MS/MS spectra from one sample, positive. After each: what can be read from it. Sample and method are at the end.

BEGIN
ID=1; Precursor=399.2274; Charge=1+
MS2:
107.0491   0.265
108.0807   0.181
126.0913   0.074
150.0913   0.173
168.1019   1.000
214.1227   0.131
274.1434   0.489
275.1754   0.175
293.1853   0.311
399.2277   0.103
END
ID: Ion C23H31N2O4+, likely [M+H]+ of C23H30N2O4; structure open. (p = 0.84). RT = 275 s.
Peaks: 107.0491 C7H7O+; 108.0807 C7H10N+; 126.0913 C7H12NO+; 150.0913 C9H12NO+; 168.1019 C9H14NO2+; 214.1227 C14H16NO+; 274.1434 C16H20NO3+; 275.1754 C16H23N2O2+; 293.1853 C16H25N2O3+; 399.2277 C23H31N2O4+ precursor

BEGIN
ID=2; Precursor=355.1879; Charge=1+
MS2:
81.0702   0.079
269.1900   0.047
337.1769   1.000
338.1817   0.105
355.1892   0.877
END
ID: Ion C20H28NaO4+, likely [M+Na]+ of C20H28O4; structure open. Class: Prenol lipids. (p = 0.97). RT = 276 s.
Peaks: 81.0702 C6H9+; 269.1900 C19H25O+; 337.1769 C20H26NaO3+; 355.1892 C20H28NaO4+ precursor

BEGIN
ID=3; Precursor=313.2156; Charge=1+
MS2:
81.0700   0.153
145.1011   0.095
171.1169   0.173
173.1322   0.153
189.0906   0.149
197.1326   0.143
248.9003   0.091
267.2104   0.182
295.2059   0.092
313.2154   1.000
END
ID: The ion is C21H29O2+. (p = 0.99). RT = 271 s.
Peaks: 81.0700 C6H9+; 145.1011 C11H13+; 171.1169 C13H15+; 173.1322 C13H17+; 189.0906 C12H13O2+; 197.1326 C15H17+; 267.2104 C20H27+; 295.2059 C21H27O+; 313.2154 C21H29O2+ precursor

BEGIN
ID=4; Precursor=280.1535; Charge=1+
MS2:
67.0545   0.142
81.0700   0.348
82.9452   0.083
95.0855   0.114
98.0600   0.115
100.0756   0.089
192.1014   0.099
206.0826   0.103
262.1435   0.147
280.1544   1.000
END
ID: Ion formula probably C15H22NO4+. (p = 0.75). RT = 272 s.
Peaks: 67.0545 C5H7+; 81.0700 C6H9+; 95.0855 C7H11+; 98.0600 C5H8NO+; 100.0756 C5H10NO+; 192.1014 C11H14NO2+; 262.1435 C15H20NO3+; 280.1544 C15H22NO4+ precursor

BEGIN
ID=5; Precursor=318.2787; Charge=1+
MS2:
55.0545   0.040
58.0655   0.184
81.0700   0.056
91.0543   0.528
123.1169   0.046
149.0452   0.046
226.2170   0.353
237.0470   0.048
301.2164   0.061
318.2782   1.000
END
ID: The ion is C21H36NO+. (p = 1.00). RT = 274 s.
Peaks: 55.0545 C4H7+; 58.0655 C3H8N+; 81.0700 C6H9+; 91.0543 C7H7+; 123.1169 C9H15+; 226.2170 C14H28NO+; 318.2782 C21H36NO+ precursor

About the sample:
Organism: Rattus norvegicus
Instrument: Q Exactive
Preparation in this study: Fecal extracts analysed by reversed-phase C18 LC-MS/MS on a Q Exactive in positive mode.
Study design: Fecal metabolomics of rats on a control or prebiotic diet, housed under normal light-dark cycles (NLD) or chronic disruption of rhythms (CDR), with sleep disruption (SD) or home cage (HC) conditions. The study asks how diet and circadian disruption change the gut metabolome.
Sample metadata: setting: chronic disruption of rhythms; treatment: prebiotic diet; material: feces
Title: ONR Primary - Rat - fecal
